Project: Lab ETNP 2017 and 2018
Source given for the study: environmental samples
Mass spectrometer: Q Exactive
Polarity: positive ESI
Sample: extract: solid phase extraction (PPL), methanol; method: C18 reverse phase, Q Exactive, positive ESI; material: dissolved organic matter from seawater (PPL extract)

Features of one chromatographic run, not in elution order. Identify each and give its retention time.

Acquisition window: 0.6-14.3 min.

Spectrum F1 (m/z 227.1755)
100.112 999 "C6H14N+"; 227.175 425 "precursor"; 209.165 308 "C12H21N2O+"; 83.086 25; 157.061 24
Assignment: The ion is C12H23N2O2+. Confidence 1.00. Observed at 0.8 min.

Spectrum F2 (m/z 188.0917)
84.044 999 "C4H6NO+"; 126.055 900 "C6H8NO2+"; 128.071 618 "C6H10NO2+"; 111.044 467 "C6H7O2+"; 85.028 431 "C4H5O2+"; 170.081 235 "C8H12NO3+"; 188.091 216 "precursor"; 83.049 204 "C5H7O+"; 146.081 145 "C6H12NO3+"; 110.060 138 "C6H8NO+"; 129.055 110 "C6H9O3+"; 86.060 105 "C4H8NO+"; 82.065 61 "C5H8N+"; 98.060 50 "C5H8NO+"
Assignment: The ion is C8H14NO4+. Likely class: Organooxygen compounds. Confidence 1.00. Observed at 1.0 min.

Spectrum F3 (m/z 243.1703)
225.160 999 "C12H21N2O2+"; 98.096 892 "C6H12N+"; 243.171 622 "precursor"; 226.144 533 "C12H20NO3+"; 81.070 221 "C6H9+"; 207.149 174 "C12H19N2O+"; 116.107 157 "C6H14NO+"; 196.133 145 "C11H18NO2+"; 208.133 83 "C12H18NO2+"; 100.112 65 "C6H14N+"; 201.124 63 "C9H17N2O3+"; 128.071 46 "C6H10NO2+"; 140.070 44 "C7H10NO2+"; 116.071 43 "C5H10NO2+"
Assignment: The ion is C12H23N2O3+. Confidence 0.99. Observed at 1.2 min.

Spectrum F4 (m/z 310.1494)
310.149 999 "precursor"; 278.123 731 "C11H20NO7+"; 292.138 695 "C12H22NO7+"; 116.071 434 "C5H10NO2+"; 130.086 338 "C6H12NO2+"; 165.055 302 "C9H9O3+"; 274.128 246 "C12H20NO6+"; 260.113 241 "C11H18NO6+"; 146.081 230 "C6H12NO3+"; 75.044 174 "C3H7O2+"; 164.092 153 "C6H14NO4+"; 87.044 151 "C4H7O2+"; 84.045 145 "C4H6NO+"; 243.086 138 "C11H15O6+"
Assignment: The ion is C12H24NO8+. Confidence 1.00. Observed at 0.9 min.

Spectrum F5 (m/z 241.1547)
96.081 999 "C6H10N+"; 223.144 649 "C12H19N2O2+"; 241.156 418 "precursor"; 85.065 316 "C5H9O+"; 97.065 78 "C6H9O+"; 224.128 58 "C12H18NO3+"; 152.071 31; 205.133 29; 128.071 25; 223.109 21; 114.091 20
Assignment: The ion is C12H21N2O3+. Confidence 1.00. Observed at 1.5 min.

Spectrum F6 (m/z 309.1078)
309.107 999 "precursor"; 291.097 930 "C14H15N2O5+"; 291.133 253; 263.104 120; 273.086 106 "C14H13N2O4+"; 292.081 90 "C14H14NO6+"; 179.085 83; 259.071 78 "C13H11N2O4+"; 277.081 71 "C13H13N2O5+"; 115.086 66 "C5H11N2O+"; 174.055 59 "C10H8NO2+"; 247.108 59 "C13H15N2O3+"; 246.075 56 "C13H12NO4+"; 274.070 29
Assignment: The ion is C14H17N2O6+. Confidence 1.00. Observed at 1.7 min.

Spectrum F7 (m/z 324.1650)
292.139 999 "C12H22NO7+"; 130.086 813 "C6H12NO2+"; 306.154 704 "C13H24NO7+"; 116.071 361 "C5H10NO2+"; 274.128 307 "C12H20NO6+"; 85.028 296 "C4H5O2+"; 87.044 293 "C4H7O2+"; 146.081 228 "C6H12NO3+"; 288.145 203 "C13H22NO6+"; 306.098 182; 98.060 166 "C5H8NO+"; 128.070 98 "C6H10NO2+"; 127.039 90 "C6H7O3+"; 138.055 89 "C7H8NO2+"
Assignment: The ion is C13H26NO8+. Confidence 1.00. Observed at 1.0 min.

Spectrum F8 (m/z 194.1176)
194.118 999 "precursor"; 135.044 559 "C8H7O2+"; 127.039 117; 86.096 103 "C5H12N+"; 99.044 94 "C5H7O2+"; 85.028 70 "C4H5O2+"; 175.119 68; 107.049 43 "C7H7O+"; 129.054 31; 145.049 27; 159.065 26; 97.028 21; 101.023 20; 158.092 15
Assignment: The ion is C11H16NO2+. Confidence 1.00. Observed at 0.9 min.

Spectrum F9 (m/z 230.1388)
162.076 999 "C6H12NO4+"; 102.055 587 "C4H8NO2+"; 116.070 143 "C5H10NO2+"; 230.138 77 "precursor"; 170.117 31
Assignment: Ion C11H20NO4+, likely [M+H]+ of C11H19NO4; structure open. Likely class: Carboxylic acids and derivatives. Confidence 0.91. Observed at 1.5 min.

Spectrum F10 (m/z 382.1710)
138.055 999 "C7H8NO2+"; 186.076 723 "C8H12NO4+"; 204.087 665 "C8H14NO5+"; 144.065 624 "C6H10NO3+"; 126.055 530 "C6H8NO2+"; 168.065 353 "C8H10NO3+"; 98.060 194 "C5H8NO+"; 96.044 145 "C5H6NO+"; 84.044 128 "C4H6NO+"; 156.077 112; 339.166 101 "C14H27O9+"; 111.044 87 "C6H7O2+"; 97.028 86 "C5H5O2+"; 210.076 68 "C10H12NO4+"
Assignment: Ion C15H28NO10+, likely [M+H]+ of C15H27NO10; structure open. Likely class: Organooxygen compounds. Confidence 0.99. Observed at 1.1 min.

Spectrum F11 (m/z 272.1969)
100.112 999 "C6H14N+"; 272.198 752 "precursor"; 93.055 698 "C3H9O3+"; 85.029 487 "C4H5O2+"; 91.039 474 "C3H7O3+"; 145.050 448; 163.060 365; 97.029 331 "C5H5O2+"; 209.165 295 "C12H21N2O+"; 127.039 265 "C6H7O3+"; 75.044 212 "C3H7O2+"; 227.176 174 "C12H23N2O2+"; 255.171 141 "C13H23N2O3+"; 136.062 138
Assignment: Best formula C13H25N3O3 as [M+H]+; not identified further. Observed at 0.7 min.

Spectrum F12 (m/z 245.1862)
245.185 999 "precursor"; 100.112 935 "C6H14N+"; 209.165 220 "C12H21N2O+"; 186.100 194; 227.175 115 "C12H23N2O2+"; 230.090 94; 117.139 75 "C6H17N2+"; 101.115 54; 83.086 43 "C6H11+"; 210.148 43 "C12H20NO2+"; 209.092 37; 210.168 36; 181.097 33; 228.179 29
Assignment: Ion C12H25N2O3+, likely [M+H]+ of C12H24N2O3; structure open. Confidence 0.95. Observed at 0.7 min.
Chance of each structure for C12H24N2O3 [M+H]+: 6-(6-aminohexylamino)-6-oxohexanoic acid, NCCCCCCNC(=O)CCCCC(=O)O (in silico), p=22%; other, p=78%

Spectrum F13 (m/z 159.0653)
85.028 999 "C4H5O2+"; 99.044 594 "C5H7O2+"; 159.065 456 "precursor"; 128.951 441; 97.028 365 "C5H5O2+"; 146.961 323; 135.945 299; 81.034 249 "C5H5O+"; 127.039 213 "C6H7O3+"; 153.956 168; 125.961 160; 113.060 158 "C6H9O2+"; 90.948 135; 88.969 125
Assignment: The ion is C7H11O4+. Confidence 1.00. Observed at 0.9 min.

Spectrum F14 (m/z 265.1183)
265.119 999 "precursor"; 247.108 229 "C13H15N2O3+"; 229.097 42 "C13H13N2O2+"; 219.116 42; 86.097 36 "C5H12N+"; 221.129 26 "C12H17N2O2+"; 203.118 26 "C12H15N2O+"; 201.103 26 "C12H13N2O+"; 248.091 23 "C13H14NO4+"; 188.093 23; 174.078 14; 247.071 13; 122.071 13; 220.097 12 "C12H14NO3+"
Assignment: The ion is C13H17N2O4+. Confidence 1.00. Observed at 1.8 min.

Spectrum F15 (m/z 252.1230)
252.123 999 "precursor"; 102.055 440 "C4H8NO2+"; 206.117 207 "C12H16NO2+"; 234.112 85 "C13H16NO3+"; 163.075 76 "C10H11O2+"; 209.081 52 "C11H13O4+"; 151.076 35 "C9H11O2+"; 167.070 29 "C9H11O3+"; 136.062 21; 208.133 17; 234.076 17; 127.039 15; 206.081 15; 190.086 9
Assignment: Ion C13H18NO4+, likely [M+H]+ of C13H17NO4; structure open. Confidence 0.89. Observed at 1.3 min.

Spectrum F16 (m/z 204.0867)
126.055 999 "C6H8NO2+"; 84.044 612 "C4H6NO+"; 138.055 509 "C7H8NO2+"; 144.065 214 "C6H10NO3+"; 187.086 124; 204.086 104 "precursor"; 168.066 89 "C8H10NO3+"; 98.060 83 "C5H8NO+"; 186.077 76 "C8H12NO4+"; 96.044 60 "C5H6NO+"; 97.028 52 "C5H5O2+"; 111.044 47 "C6H7O2+"; 186.112 42; 85.029 39
Assignment: The ion is C8H14NO5+. Confidence 1.00. Observed at 1.0 min.
